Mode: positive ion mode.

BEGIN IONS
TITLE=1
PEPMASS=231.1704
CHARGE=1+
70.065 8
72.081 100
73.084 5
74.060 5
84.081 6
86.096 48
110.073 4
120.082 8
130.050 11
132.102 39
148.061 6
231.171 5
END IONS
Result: Ion C11H23N2O3+, likely [M+H]+ of C11H22N2O3; structure open. Likely class: Carboxylic acids and derivatives. Confidence 0.94. RT = 1.8 min.
Peak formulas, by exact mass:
231.171: C11H23N2O3+ precursor
132.102: C6H14NO2+ (loss of C5H9NO)
130.050: C5H8NO3+ (loss of C6H15N)
86.096: C5H12N+ (loss of C6H11NO3)
84.081: C5H10N+ (loss of C6H13NO3)
74.060: C3H8NO+ (loss of C8H15NO2)
72.081: C4H10N+ (loss of C7H13NO3)
70.065: C4H8N+ (loss of C7H15NO3)
Candidates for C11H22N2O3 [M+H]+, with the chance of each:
Valylleucine, CC(C)CC(NC(=O)C(N)C(C)C)C(=O)O (8%)
ValylIsoleucine, CCC(C)C(NC(=O)C(N)C(C)C)C(=O)O (5%)
not listed (87%)

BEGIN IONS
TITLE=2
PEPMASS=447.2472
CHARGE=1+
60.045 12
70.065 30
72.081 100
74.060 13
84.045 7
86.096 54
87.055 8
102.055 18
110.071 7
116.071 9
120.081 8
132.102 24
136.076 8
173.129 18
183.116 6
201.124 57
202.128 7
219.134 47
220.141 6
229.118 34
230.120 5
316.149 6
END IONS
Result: Ion C19H35N4O8+, likely [M+H]+ of C19H34N4O8; structure open. Confidence 0.96. RT = 1.8 min.
Peak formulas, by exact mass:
316.149: C13H22N3O6+ (loss of C6H13NO2)
229.118: C10H17N2O4+
219.134: C9H19N2O4+
201.124: C9H17N2O3+
183.116: C14H15+
173.129: C8H17N2O2+
136.076: C8H10NO+
132.102: C6H14NO2+
120.081: C8H10N+
116.071: C5H10NO2+
110.071: C5H8N3+
102.055: C4H8NO2+
87.055: C3H7N2O+
86.096: C5H12N+
84.045: C4H6NO+
74.060: C3H8NO+
72.081: C4H10N+
70.065: C4H8N+
60.045: C2H6NO+
Candidates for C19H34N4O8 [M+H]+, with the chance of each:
CC(C)CC(NC(=O)C(CO)NC(=O)C(CCC(=O)O)NC(=O)C(N)C(C)C)C(=O)O (in silico) (19%)
not listed (81%)

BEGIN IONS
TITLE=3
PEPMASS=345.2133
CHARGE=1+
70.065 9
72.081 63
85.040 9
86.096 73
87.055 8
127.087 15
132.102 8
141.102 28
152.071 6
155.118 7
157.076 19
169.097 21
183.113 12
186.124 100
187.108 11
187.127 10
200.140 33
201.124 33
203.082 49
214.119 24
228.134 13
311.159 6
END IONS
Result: Ion C15H29N4O5+, likely [M+H]+ of C15H28N4O5; structure open. Likely class: Polypeptides. Confidence 0.97. RT = 1.8 min.
Peak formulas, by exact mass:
228.134: C10H18N3O3+ (loss of C5H11NO2)
214.119: C9H16N3O3+ (loss of C6H13NO2)
201.124: C9H17N2O3+ (loss of C6H12N2O2)
200.140: C9H18N3O2+ (loss of C6H11NO3)
187.108: C8H15N2O3+ (loss of C7H14N2O2)
186.124: C8H16N3O2+ (loss of C7H13NO3)
183.113: C9H15N2O2+ (loss of C6H14N2O3)
169.097: C8H13N2O2+ (loss of C7H16N2O3)
157.076: C10H9N2+ (loss of C5H20N2O5)
155.118: C8H15N2O+ (loss of C7H14N2O4)
152.071: C8H10NO2+ (loss of C7H19N3O3)
141.102: C7H13N2O+
132.102: C6H14NO2+
127.087: C6H11N2O+
87.055: C3H7N2O+
86.096: C5H12N+
85.040: C3H5N2O+
72.081: C4H10N+
70.065: C4H8N+
Candidates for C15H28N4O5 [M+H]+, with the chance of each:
Leu-Asn-Val, CC(C)CC(N)C(=O)NC(CC(N)=O)C(=O)NC(C(=O)O)C(C)C (11%)
Ile-Asn-Val, CCC(C)C(N)C(=O)NC(CC(N)=O)C(=O)NC(C(=O)O)C(C)C (10%)
not listed (79%)

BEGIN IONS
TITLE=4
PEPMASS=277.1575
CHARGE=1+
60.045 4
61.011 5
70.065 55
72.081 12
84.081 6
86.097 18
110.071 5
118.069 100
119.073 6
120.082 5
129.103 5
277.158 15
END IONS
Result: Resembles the [M+H]+ spectrum of Met-Leu (CSCCC(N)C(=O)NC(CC(C)C)C(=O)O, m/z 263.1424); the precursor differs by +CH2. That gives C12H24N2O3S ([M+H]+). Probably one more CH2 (methylated form or homolog); the site is not known. Treat the relationship as a lead only. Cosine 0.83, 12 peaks. RT = 1.9 min.
Peak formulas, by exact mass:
277.158: C12H25N2O3S+ precursor
118.069: C5H12NS+ (loss of C7H13NO3)
86.097: C5H12N+ (loss of C7H13NO3S)
84.081: C5H10N+ (loss of C7H15NO3S)
70.065: C4H8N+
61.011: C2H5S+

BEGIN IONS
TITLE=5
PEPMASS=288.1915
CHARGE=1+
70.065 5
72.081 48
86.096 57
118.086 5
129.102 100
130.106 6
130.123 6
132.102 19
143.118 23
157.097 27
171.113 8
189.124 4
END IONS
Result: Ion C13H26N3O4+, likely [M+H]+ of C13H25N3O4; structure open. Likely class: Carboxylic acids and derivatives. Confidence 0.97. RT = 1.9 min.
Peak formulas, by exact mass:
189.124: C8H17N2O3+ (loss of C5H9NO)
171.113: C8H15N2O2+ (loss of C5H11NO2)
157.097: C7H13N2O2+ (loss of C6H13NO2)
143.118: C7H15N2O+ (loss of C6H11NO3)
132.102: C6H14NO2+ (loss of C7H12N2O2)
130.123: C7H16NO+ (loss of C6H10N2O3)
129.102: C6H13N2O+ (loss of C7H13NO3)
118.086: C5H12NO2+ (loss of C8H14N2O2)
86.096: C5H12N+
72.081: C4H10N+
70.065: C4H8N+
Candidates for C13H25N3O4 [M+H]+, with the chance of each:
Gly-Val-Leu, CC(C)CC(NC(=O)C(NC(=O)CN)C(C)C)C(=O)O (32%)
Gly-Val-Ile, CCC(C)C(NC(=O)C(NC(=O)CN)C(C)C)C(=O)O (7%)
not listed (61%)

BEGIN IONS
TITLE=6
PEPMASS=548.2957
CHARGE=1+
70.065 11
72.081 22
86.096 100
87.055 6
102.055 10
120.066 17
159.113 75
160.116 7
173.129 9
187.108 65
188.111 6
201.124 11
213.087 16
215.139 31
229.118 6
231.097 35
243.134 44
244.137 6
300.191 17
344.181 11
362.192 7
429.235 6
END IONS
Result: Ion C23H42N5O10+, likely [M+H]+ of C23H41N5O10; structure open. Likely class: Carboxylic acids and derivatives. Confidence 0.93. RT = 1.9 min.
Peak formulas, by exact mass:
429.235: C19H33N4O7+ (loss of C4H9NO3)
362.192: C15H28N3O7+ (loss of C8H14N2O3)
344.181: C15H26N3O6+
300.191: C14H26N3O4+
243.134: C11H19N2O4+
231.097: C9H15N2O5+
229.118: C10H17N2O4+
215.139: C10H19N2O3+
213.087: C9H13N2O4+
201.124: C9H17N2O3+
187.108: C8H15N2O3+
173.129: C8H17N2O2+
159.113: C7H15N2O2+
120.066: C4H10NO3+
102.055: C4H8NO2+
87.055: C3H7N2O+
86.096: C5H12N+
72.081: C4H10N+
70.065: C4H8N+
Candidates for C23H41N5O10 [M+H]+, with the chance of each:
CC(C)CC(NC(=O)C(NC(=O)C(N)CO)C(C)C)C(=O)NC(CCC(=O)O)C(=O)NC(C(=O)O)C(C)O (in silico) (14%)
not listed (86%)

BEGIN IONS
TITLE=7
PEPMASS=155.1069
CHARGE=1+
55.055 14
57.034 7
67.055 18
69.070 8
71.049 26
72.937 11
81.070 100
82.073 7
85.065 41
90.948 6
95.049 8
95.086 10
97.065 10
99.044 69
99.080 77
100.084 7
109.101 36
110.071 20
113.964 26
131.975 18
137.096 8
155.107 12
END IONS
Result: The ion is C9H15O2+. Confidence 1.00. RT = 1.9 min.
Peak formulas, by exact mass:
155.107: C9H15O2+ precursor
137.096: C9H13O+ (loss of H2O)
109.101: C8H13+ (loss of CH2O2)
99.080: C6H11O+ (loss of C3H4O)
99.044: C5H7O2+ (loss of C4H8)
97.065: C6H9O+ (loss of C3H6O)
95.086: C7H11+ (loss of C2H4O2)
95.049: C6H7O+ (loss of C3H8O)
85.065: C5H9O+ (loss of C4H6O)
81.070: C6H9+ (loss of C3H6O2)
71.049: C4H7O+ (loss of C5H8O)
69.070: C5H9+ (loss of C4H6O2)
67.055: C5H7+ (loss of C4H8O2)
57.034: C3H5O+ (loss of C6H10O)
55.055: C4H7+ (loss of C5H8O2)

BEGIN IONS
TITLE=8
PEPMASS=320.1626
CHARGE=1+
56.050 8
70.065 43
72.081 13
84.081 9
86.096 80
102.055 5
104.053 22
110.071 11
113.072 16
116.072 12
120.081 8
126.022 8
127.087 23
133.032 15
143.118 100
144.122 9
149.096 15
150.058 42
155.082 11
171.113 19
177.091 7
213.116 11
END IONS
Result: Ion C13H26N3O4S+, likely [M+H]+ of C13H25N3O4S; structure open. Confidence 0.95. RT = 1.9 min.
Peak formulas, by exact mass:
177.091: C11H13O2+ (loss of C2H13N3O2S)
171.113: C8H15N2O2+ (loss of C5H11NO2S)
155.082: C7H11N2O2+ (loss of C6H15NO2S)
150.058: C5H12NO2S+ (loss of C8H14N2O2)
149.096: C10H13O+ (loss of C3H13N3O3S)
143.118: C7H15N2O+ (loss of C6H11NO3S)
133.032: C5H9O2S+ (loss of C8H17N3O2)
127.087: C6H11N2O+ (loss of C7H15NO3S)
126.022: C2H8NO3S+ (loss of C11H18N2O)
120.081: C8H10N+
110.071: C5H8N3+
104.053: C4H10NS+
102.055: C4H8NO2+
86.096: C5H12N+
84.081: C5H10N+
72.081: C4H10N+
70.065: C4H8N+
56.050: C3H6N+
Candidates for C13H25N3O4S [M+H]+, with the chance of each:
Gly-Ile-Met, CCC(C)C(NC(=O)CN)C(=O)NC(CCSC)C(=O)O (17%)
not listed (83%)

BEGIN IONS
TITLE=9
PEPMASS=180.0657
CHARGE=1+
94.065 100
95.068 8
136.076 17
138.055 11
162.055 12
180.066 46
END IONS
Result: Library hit: 4-Acetamidobenzoic acid; C9H9NO3; [M+H]+; C(C)(=O)Nc1ccc(C(=O)O)cc1. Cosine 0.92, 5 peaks. RT = 2.0 min.
Peak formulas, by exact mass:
180.066: C9H10NO3+ precursor
162.055: C9H8NO2+ (loss of H2O)
138.055: C7H8NO2+ (loss of C2H2O)
136.076: C8H10NO+ (loss of CO2)
94.065: C6H8N+ (loss of C3H2O3)

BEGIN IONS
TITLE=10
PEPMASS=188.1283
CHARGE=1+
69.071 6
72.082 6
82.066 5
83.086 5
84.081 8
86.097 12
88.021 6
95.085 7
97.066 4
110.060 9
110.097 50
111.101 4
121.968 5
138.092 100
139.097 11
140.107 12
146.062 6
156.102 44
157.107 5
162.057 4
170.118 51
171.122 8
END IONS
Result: Ion C9H18NO3+, likely [M+H]+ of C9H17NO3; structure open. Confidence 0.98. RT = 2.0 min.
Peak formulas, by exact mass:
170.118: C9H16NO2+ (loss of H2O)
156.102: C8H14NO2+ (loss of CH4O)
140.107: C8H14NO+ (loss of CH4O2)
138.092: C8H12NO+ (loss of CH6O2)
110.097: C7H12N+ (loss of C2H6O3)
110.060: C6H8NO+ (loss of C3H10O2)
97.066: C6H9O+ (loss of C3H9NO2)
95.085: C7H11+ (loss of C2H7NO3)
86.097: C5H12N+ (loss of C4H6O3)
84.081: C5H10N+ (loss of C4H8O3)
83.086: C6H11+ (loss of C3H7NO3)
82.066: C5H8N+ (loss of C4H10O3)
72.082: C4H10N+ (loss of C5H8O3)
69.071: C5H9+ (loss of C4H9NO3)

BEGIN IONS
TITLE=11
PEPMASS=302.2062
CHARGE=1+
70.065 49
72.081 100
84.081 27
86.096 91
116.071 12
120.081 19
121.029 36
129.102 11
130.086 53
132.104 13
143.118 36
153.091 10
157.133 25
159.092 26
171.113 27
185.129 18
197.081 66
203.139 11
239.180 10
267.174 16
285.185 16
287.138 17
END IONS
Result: Ion C14H28N3O4+, likely [M+H]+ of C14H27N3O4; structure open. Confidence 0.92. RT = 2.0 min.
Peak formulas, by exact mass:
203.139: C9H19N2O3+ (loss of C5H9NO)
185.129: C9H17N2O2+ (loss of C5H11NO2)
171.113: C8H15N2O2+ (loss of C6H13NO2)
159.092: C10H11N2+ (loss of C4H17NO4)
157.133: C8H17N2O+ (loss of C6H11NO3)
153.091: C9H13O2+ (loss of C5H15N3O2)
143.118: C7H15N2O+ (loss of C7H13NO3)
130.086: C6H12NO2+ (loss of C8H16N2O2)
129.102: C6H13N2O+ (loss of C8H15NO3)
121.029: C7H5O2+ (loss of C7H23N3O2)
120.081: C8H10N+ (loss of C6H18N2O4)
116.071: C5H10NO2+ (loss of C9H18N2O2)
86.096: C5H12N+
84.081: C5H10N+
72.081: C4H10N+
70.065: C4H8N+

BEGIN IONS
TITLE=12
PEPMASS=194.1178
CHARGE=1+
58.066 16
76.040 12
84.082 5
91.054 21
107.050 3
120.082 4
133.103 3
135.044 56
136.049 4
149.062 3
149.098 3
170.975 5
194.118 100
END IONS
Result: The ion is C11H16NO2+. Confidence 1.00. RT = 2.0 min.
Peak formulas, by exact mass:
194.118: C11H16NO2+ precursor
135.044: C8H7O2+ (loss of C3H9N)
91.054: C7H7+ (loss of C4H9NO2)
84.082: C5H10N+ (loss of C6H6O2)
76.040: C2H6NO2+ (loss of C9H10)
58.066: C3H8N+ (loss of C8H8O2)

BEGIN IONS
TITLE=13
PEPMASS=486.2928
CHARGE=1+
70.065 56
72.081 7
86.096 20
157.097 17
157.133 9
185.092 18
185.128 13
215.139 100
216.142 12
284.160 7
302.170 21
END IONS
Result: Ion C22H40N5O7+, likely [M+H]+ of C22H39N5O7; structure open. Likely class: Polypeptides. Confidence 1.00. RT = 2.0 min.
Peak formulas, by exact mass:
302.170: C13H24N3O5+ (loss of C9H16N2O2)
284.160: C13H22N3O4+
215.139: C10H19N2O3+
185.128: C9H17N2O2+
185.092: C8H13N2O3+
157.133: C8H17N2O+
157.097: C7H13N2O2+
86.096: C5H12N+
72.081: C4H10N+
70.065: C4H8N+
Candidates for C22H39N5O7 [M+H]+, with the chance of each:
CC(C)CC(NC(=O)C(C)N)C(=O)NC(CO)C(=O)N1CCCC1C(=O)NC(C(=O)O)C(C)C (in silico) (6%)
CC(C)CC(N)C(=O)NC(C)C(=O)NC(CO)C(=O)N1CCCC1C(=O)NC(C(=O)O)C(C)C (in silico) (6%)
not listed (88%)

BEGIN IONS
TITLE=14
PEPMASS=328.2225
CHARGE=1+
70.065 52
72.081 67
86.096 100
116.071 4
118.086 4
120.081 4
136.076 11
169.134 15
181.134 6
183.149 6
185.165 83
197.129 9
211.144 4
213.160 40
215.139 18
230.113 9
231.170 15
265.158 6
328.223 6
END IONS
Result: Ion C16H30N3O4+, likely [M+H]+ of C16H29N3O4; structure open. Likely class: Carboxylic acids and derivatives. Confidence 1.00. RT = 2.0 min.
Peak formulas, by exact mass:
328.223: C16H30N3O4+ precursor
231.170: C11H23N2O3+ (loss of C5H7NO)
230.113: C9H16N3O4+ (loss of C7H14)
215.139: C10H19N2O3+ (loss of C6H11NO)
213.160: C11H21N2O2+ (loss of C5H9NO2)
211.144: C11H19N2O2+ (loss of C5H11NO2)
197.129: C10H17N2O2+ (loss of C6H13NO2)
185.165: C10H21N2O+ (loss of C6H9NO3)
183.149: C10H19N2O+ (loss of C6H11NO3)
181.134: C10H17N2O+ (loss of C6H13NO3)
169.134: C9H17N2O+ (loss of C7H13NO3)
136.076: C8H10NO+ (loss of C8H20N2O3)
120.081: C8H10N+
118.086: C5H12NO2+
116.071: C5H10NO2+
86.096: C5H12N+
72.081: C4H10N+
70.065: C4H8N+
Candidates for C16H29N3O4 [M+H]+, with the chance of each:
Ile-Val-Pro, CCC(C)C(N)C(=O)NC(C(=O)N1CCCC1C(=O)O)C(C)C (8%)
Leu-Val-Pro, CC(C)CC(N)C(=O)NC(C(=O)N1CCCC1C(=O)O)C(C)C (5%)
not listed (87%)

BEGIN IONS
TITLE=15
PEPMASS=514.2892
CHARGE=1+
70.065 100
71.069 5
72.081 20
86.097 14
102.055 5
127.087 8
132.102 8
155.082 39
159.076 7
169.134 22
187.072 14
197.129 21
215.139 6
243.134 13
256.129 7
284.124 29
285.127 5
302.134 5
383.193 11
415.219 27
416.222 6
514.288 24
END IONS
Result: Ion C23H40N5O8+, likely [M+H]+ of C23H39N5O8; structure open. Confidence 0.98. RT = 2.0 min.
Peak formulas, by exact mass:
514.288: C23H40N5O8+ precursor
415.219: C18H31N4O7+ (loss of C5H9NO)
383.193: C17H27N4O6+ (loss of C6H13NO2)
302.134: C12H20N3O6+
284.124: C12H18N3O5+
256.129: C11H18N3O4+
243.134: C11H19N2O4+
215.139: C10H19N2O3+
197.129: C10H17N2O2+
187.072: C7H11N2O4+
169.134: C9H17N2O+
159.076: C6H11N2O3+
155.082: C7H11N2O2+
132.102: C6H14NO2+
127.087: C6H11N2O+
102.055: C4H8NO2+
86.097: C5H12N+
72.081: C4H10N+
70.065: C4H8N+
Candidates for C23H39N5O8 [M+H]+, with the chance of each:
CC(C)CC(NC(=O)C(CCC(=O)O)NC(=O)CNC(=O)C1CCCN1C(=O)C(N)C(C)C)C(=O)O (in silico) (9%)
CCC(C)C(NC(=O)C(CCC(=O)O)NC(=O)CNC(=O)C1CCCN1C(=O)C(N)C(C)C)C(=O)O (in silico) (4%)
not listed (87%)

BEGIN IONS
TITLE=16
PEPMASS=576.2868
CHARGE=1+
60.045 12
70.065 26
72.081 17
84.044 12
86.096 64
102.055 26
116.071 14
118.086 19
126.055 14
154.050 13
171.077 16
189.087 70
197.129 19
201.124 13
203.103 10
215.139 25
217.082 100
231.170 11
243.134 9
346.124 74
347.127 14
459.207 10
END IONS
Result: Ion C24H42N5O11+, likely [M+H]+ of C24H41N5O11; structure open. Likely class: Carboxylic acids and derivatives. Confidence 0.98. RT = 2.1 min.
Peak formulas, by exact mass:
459.207: C19H31N4O9+ (loss of C5H11NO2)
346.124: C13H20N3O8+
243.134: C11H19N2O4+
231.170: C11H23N2O3+
217.082: C8H13N2O5+
215.139: C10H19N2O3+
203.103: C8H15N2O4+
201.124: C9H17N2O3+
197.129: C10H17N2O2+
189.087: C7H13N2O4+
171.077: C7H11N2O3+
154.050: C7H8NO3+
126.055: C6H8NO2+
118.086: C5H12NO2+
116.071: C5H10NO2+
102.055: C4H8NO2+
86.096: C5H12N+
84.044: C4H6NO+
72.081: C4H10N+
70.065: C4H8N+
60.045: C2H6NO+

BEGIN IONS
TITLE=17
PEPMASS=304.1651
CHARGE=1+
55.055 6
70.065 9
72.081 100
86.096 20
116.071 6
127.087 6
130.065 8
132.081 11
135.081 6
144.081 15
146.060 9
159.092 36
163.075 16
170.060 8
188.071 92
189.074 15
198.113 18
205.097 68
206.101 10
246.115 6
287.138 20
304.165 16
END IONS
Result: [M+H]+ of Val-trp (C16H21N3O3); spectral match. CC(C)C(N)C(=O)NC(Cc1c[nH]c2ccccc12)C(=O)O. (Organic acids and derivatives / Carboxylic acids and derivatives). RT = 2.1 min.
Peak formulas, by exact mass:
304.165: C16H22N3O3+ precursor
287.138: C16H19N2O3+ (loss of NH3)
205.097: C11H13N2O2+ (*NC(Cc1c[nH]c2ccccc12)C(=O)O)
188.071: C11H10NO2+ (*C(Cc1c[nH]c2ccccc12)C(=O)O)
170.060: C11H8NO+ (loss of C5H14N2O2)
163.075: C10H11O2+ (loss of C6H11N3O)
159.092: C10H11N2+ tryptophan immonium
146.060: C9H8NO+ (loss of C7H14N2O2)
144.081: C10H10N+ (loss of C6H12N2O3)
135.081: C9H11O+ (loss of C7H11N3O2)
132.081: C9H10N+ (*Cc1c[nH]c2ccccc12)
130.065: C9H8N+ indolylmethyl (quinolinium)
127.087: C6H11N2O+ (loss of C10H11NO2)
116.071: C5H10NO2+ (loss of C11H12N2O)
86.096: C5H12N+
72.081: C4H10N+ valine immonium
70.065: C4H8N+
55.055: C4H7+

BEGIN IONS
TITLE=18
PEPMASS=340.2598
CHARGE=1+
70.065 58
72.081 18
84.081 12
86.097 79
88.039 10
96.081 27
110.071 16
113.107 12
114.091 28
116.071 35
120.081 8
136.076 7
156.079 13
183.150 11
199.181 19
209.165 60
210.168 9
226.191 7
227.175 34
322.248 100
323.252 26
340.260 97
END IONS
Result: Tentative composition C18H34N3O3+. Confidence 0.87. RT = 2.1 min.
Peak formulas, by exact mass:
340.260: C18H34N3O3+ precursor
322.248: C18H32N3O2+ (loss of H2O)
227.175: C12H23N2O2+ (loss of C6H11NO)
226.191: C12H24N3O+ (loss of C6H10O2)
209.165: C12H21N2O+ (loss of C6H13NO2)
199.181: C11H23N2O+ (loss of C7H11NO2)
183.150: C10H19N2O+ (loss of C8H15NO2)
136.076: C8H10NO+
120.081: C8H10N+
116.071: C5H10NO2+
114.091: C6H12NO+
113.107: C6H13N2+
110.071: C5H8N3+
96.081: C6H10N+
88.039: C3H6NO2+
86.097: C5H12N+
84.081: C5H10N+
72.081: C4H10N+
70.065: C4H8N+
Candidates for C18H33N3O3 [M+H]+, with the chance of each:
O=C1CCCCCNC(=O)CCCCCNC(=O)CCCCCN1 (38%)
not listed (62%)

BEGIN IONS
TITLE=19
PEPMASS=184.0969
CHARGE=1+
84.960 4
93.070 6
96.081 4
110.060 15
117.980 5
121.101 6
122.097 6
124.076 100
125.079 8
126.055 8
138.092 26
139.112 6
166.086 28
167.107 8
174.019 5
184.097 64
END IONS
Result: Ion C9H14NO3+, likely [M+H]+ of C9H13NO3; structure open. Confidence 0.89. RT = 2.1 min.
Peak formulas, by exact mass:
184.097: C9H14NO3+ precursor
166.086: C9H12NO2+ (loss of H2O)
138.092: C8H12NO+ (loss of CH2O2)
126.055: C6H8NO2+ (loss of C3H6O)
124.076: C7H10NO+ (loss of C2H4O2)
122.097: C8H12N+ (loss of CH2O3)
110.060: C6H8NO+ (loss of C3H6O2)
96.081: C6H10N+ (loss of C3H4O3)
93.070: C7H9+ (loss of C2H5NO3)
Candidates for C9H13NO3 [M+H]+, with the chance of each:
CC1(C)OC(=O)C2C(=O)NCCC21 (7%)
O=C(O)CC12CCCN1C(=O)CC2 (in silico) (4%)
not listed (89%)

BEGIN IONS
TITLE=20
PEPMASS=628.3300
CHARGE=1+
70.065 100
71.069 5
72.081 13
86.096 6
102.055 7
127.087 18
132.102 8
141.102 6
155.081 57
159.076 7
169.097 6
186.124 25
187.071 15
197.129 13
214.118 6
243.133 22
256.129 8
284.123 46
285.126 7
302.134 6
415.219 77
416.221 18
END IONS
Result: Ion C27H46N7O10+, likely [M+H]+ of C27H45N7O10; structure open. Likely class: Carboxylic acids and derivatives. Confidence 0.93. RT = 2.1 min.
Peak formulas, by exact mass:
415.219: C18H31N4O7+
284.123: C12H18N3O5+
256.129: C11H18N3O4+
243.133: C11H19N2O4+
214.118: C9H16N3O3+
197.129: C10H17N2O2+
187.071: C7H11N2O4+
186.124: C8H16N3O2+
169.097: C8H13N2O2+
159.076: C6H11N2O3+
155.081: C7H11N2O2+
141.102: C7H13N2O+
132.102: C6H14NO2+
127.087: C6H11N2O+
102.055: C4H8NO2+
86.096: C5H12N+
72.081: C4H10N+
70.065: C4H8N+

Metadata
Sample origin: Mus musculus
MS platform: Q-Exactive
Preparation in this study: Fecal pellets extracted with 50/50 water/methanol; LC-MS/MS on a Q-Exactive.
This injection: treatment: room air control; latitude and longitude as deposited: 32.84 N, 117.26 W; time: collection 2; medium: high-fat diet; material: feces; cage: 12; genotype: LDLR knockout; dose: 4 weeks; extract: 50/50 water/methanol; setting: On counter
Study: Mouse Fecal Metabolites
Keywords: Mouse, Fecal, Feces
MassIVE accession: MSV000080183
